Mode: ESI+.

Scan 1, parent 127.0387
127.0389 / 999 "C6H7O3+ (precursor)"
116.9660 / 59
113.0188 / 19
110.0235 / 28
109.0283 / 146 "C6H5O2+"
84.0443 / 19
81.0698 / 78
81.0334 / 73 "C5H5O+"
79.0541 / 22
71.0490 / 28 "C4H7O+"
67.0543 / 31
57.0701 / 33
56.0497 / 17
53.0389 / 43 "C4H5+"
Result: Ion formula C6H7O3+; adduct and structure open. (p = 1.00). Retention time: 0.7 min.

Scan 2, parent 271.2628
271.2643 / 999 "C17H35O2+ (precursor)"
144.9974 / 228
130.9816 / 182
109.1010 / 221 "C8H13+"
103.0752 / 162 "C5H11O2+"
97.1009 / 196 "C7H13+"
95.0854 / 354 "C7H11+"
83.0855 / 278 "C6H11+"
81.0698 / 362 "C6H9+"
71.0856 / 240 "C5H11+"
69.0700 / 424 "C5H9+"
67.0542 / 256 "C5H7+"
57.0701 / 719 "C4H9+"
55.0546 / 283 "C4H7+"
Result: Ion C17H35O2+, likely [M+H]+ of C17H34O2; structure open. Class: Fatty Acyls. (p = 0.95). Retention time: 0.7 min.

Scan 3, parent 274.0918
274.0919 / 460 "C11H16NO7+ (precursor)"
197.0440 / 282 "C9H9O5+"
179.0339 / 146 "C9H7O4+"
167.0336 / 361 "C8H7O4+"
166.0498 / 93 "C8H8NO3+"
151.0392 / 159 "C8H7O3+"
150.0547 / 116 "C8H8NO2+"
122.0598 / 110 "C7H8NO+"
121.0283 / 999 "C7H5O2+"
120.0443 / 106 "C7H6NO+"
110.0598 / 96 "C6H8NO+"
96.0441 / 118 "C5H6NO+"
95.0490 / 110 "C6H7O+"
60.0447 / 214 "C2H6NO+"
Result: Ion formula C11H16NO7+; adduct and structure open. Class: Organooxygen compounds. (p = 1.00). Retention time: 0.7 min.

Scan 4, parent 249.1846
249.1846 / 999 "C16H25O2+ (precursor)"
193.1220 / 548 "C12H17O2+"
192.9108 / 55
174.8995 / 58
164.9845 / 138
161.0956 / 108 "C11H13O+"
137.0595 / 123 "C8H9O2+"
119.0849 / 52 "C9H11+"
105.0332 / 190 "C7H5O+"
95.0853 / 131 "C7H11+"
84.9596 / 184
81.0697 / 127 "C6H9+"
67.0542 / 109 "C5H7+"
57.0701 / 471 "C4H9+"
Result: Ion C16H25O2+, likely [M+H]+ of C16H24O2; structure open. (p = 0.92). Retention time: 0.7 min.
Ranked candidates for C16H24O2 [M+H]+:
methyl 3,5-ditert-butylbenzoate, COC(=O)c1cc(C(C)(C)C)cc(C(C)(C)C)c1: 25%
3',5'-Bis(tert-butyl)-4'-hydroxyacetophenone, CC(=O)c1cc(C(C)(C)C)c(O)c(C(C)(C)C)c1: 6%
methyl 3,4-ditert-butylbenzoate, COC(=O)c1ccc(C(C)(C)C)c(C(C)(C)C)c1: 3%
other: 66%

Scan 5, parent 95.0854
95.0854 / 797 "C7H11+ (precursor)"
93.0698 / 151
91.0541 / 26
84.0150 / 27
75.0097 / 29
67.0543 / 999 "C5H7+"
65.0387 / 88 "C5H5+"
56.9650 / 66
55.0545 / 278 "C4H7+"
53.0389 / 79 "C4H5+"
Result: Ion formula C7H11+; adduct and structure open. May be an in-source fragment. (p = 1.00). Retention time: 0.7 min.

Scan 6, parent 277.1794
277.1794 / 999 "C17H25O3+ (precursor)"
235.1689 / 731 "C15H23O2+"
221.1169 / 211 "C13H17O3+"
219.1372 / 23
197.8905 / 24
184.9476 / 46
179.1063 / 204 "C11H15O2+"
175.1115 / 28
165.0544 / 58 "C9H9O3+"
164.9841 / 48
137.0594 / 96 "C8H9O2+"
133.1011 / 24
81.0695 / 45 "C6H9+"
57.0701 / 433 "C4H9+"
Result: Ion formula C17H25O3+; adduct and structure open. (p = 1.00). Retention time: 0.8 min.

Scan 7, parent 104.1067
104.1068 / 999 "C5H14NO+ (precursor)"
97.0073 / 18
86.0963 / 127 "C5H12N+"
86.0599 / 50
86.0317 / 11
76.0756 / 22 "C3H10NO+"
71.0729 / 27
62.9292 / 26
62.0601 / 18 "C2H8NO+"
60.0810 / 389 "C3H10N+"
59.0732 / 11
58.0653 / 404 "C3H8N+"
58.0290 / 42
56.0498 / 11
Result: Ion formula C5H14NO+; adduct and structure open. Class: Organonitrogen compounds. (p = 1.00). Retention time: 0.9 min.

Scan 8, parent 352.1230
334.1119 / 197 "C13H20NO9+"
274.0917 / 999 "C11H16NO7+"
232.0810 / 126 "C9H14NO6+"
197.0439 / 244
196.0606 / 139
179.0341 / 226 "C9H7O4+"
167.0336 / 346 "C8H7O4+"
151.0387 / 196 "C8H7O3+"
150.0548 / 117 "C8H8NO2+"
123.0436 / 147 "C7H7O2+"
121.0282 / 668 "C7H5O2+"
112.0392 / 169 "C5H6NO2+"
84.0441 / 113 "C4H6NO+"
60.0445 / 207 "C2H6NO+"
Result: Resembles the [M+H]+ spectrum of Aceneuramic acid (CC(=O)NC(C(O)CC(=O)C(=O)O)C(O)C(O)C(O)CO, m/z 310.1133); the precursor differs by +C2H2O. Likely C13H21NO10, observed as [M+H]+. Retention time: 0.9 min.

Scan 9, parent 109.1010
109.1010 / 465 "C8H13+ (precursor)"
107.0852 / 30
91.0541 / 22
90.9031 / 54
82.0650 / 29
81.0698 / 332 "C6H9+"
81.0334 / 139
79.0541 / 119 "C6H7+"
69.0698 / 37
67.0543 / 999 "C5H7+"
65.0386 / 50 "C5H5+"
55.0545 / 62 "C4H7+"
53.0389 / 87 "C4H5+"
Result: Ion formula C8H13+; adduct and structure open. (p = 1.00). Retention time: 0.9 min.

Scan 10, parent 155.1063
142.9817 / 81
131.9815 / 171
130.9817 / 147
125.0187 / 89
116.9660 / 356
109.1010 / 423 "C8H13+"
109.0646 / 95 "C7H9O+"
95.0854 / 237 "C7H11+"
81.0698 / 273 "C6H9+"
80.9449 / 112
71.0491 / 102 "C4H7O+"
67.0543 / 999 "C5H7+"
57.0701 / 76 "C4H9+"
55.0545 / 177 "C4H7+"
Result: Ion C9H15O2+, likely [M+H]+ of C9H14O2; structure open. (p = 0.92). Retention time: 0.9 min.
Ranked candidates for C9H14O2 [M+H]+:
2-nonen-4-olide, CCCCCC1C=CC(=O)O1: 12%
other: 88%

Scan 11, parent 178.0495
178.0495 / 999 "C9H8NO3+ (precursor)"
160.0390 / 872 "C9H6NO2+"
150.0155 / 24
136.0391 / 155 "C7H6NO2+"
132.0442 / 111 "C8H6NO+"
131.9741 / 23
119.0491 / 24
104.0493 / 407 "C7H6N+"
91.0541 / 24
90.9476 / 21
88.0214 / 51
56.9650 / 25
55.9346 / 22
Result: Ion formula C9H8NO3+; adduct and structure open. (p = 1.00). Retention time: 1.0 min.
Ranked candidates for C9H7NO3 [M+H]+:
2-hydroxy-1H-indole-3-carboxylic acid, O=C(O)c1c(O)[nH]c2ccccc12: 7%
ABOA, CC(=O)c1cccc2oc(=O)[nH]c12: 6%
other: 87%

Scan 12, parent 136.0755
136.0755 / 447 "C8H10NO+ (precursor)"
118.0649 / 609 "C8H8N+"
109.0105 / 78
108.0444 / 80 "C6H6NO+"
107.9503 / 91
94.0651 / 98 "C6H8N+"
91.0541 / 999 "C7H7+"
91.0309 / 67
90.9476 / 124
89.9398 / 61
80.0493 / 76 "C5H6N+"
72.9371 / 181
71.9293 / 68
55.9347 / 273
Result: Ion formula C8H10NO+; adduct and structure open. (p = 1.00). Retention time: 1.0 min.

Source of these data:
Mass spectrometer: Q Exactive
Run type: blank
Method: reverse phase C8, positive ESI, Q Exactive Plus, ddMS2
Project: Mice GIMap Large-Intestine Positive
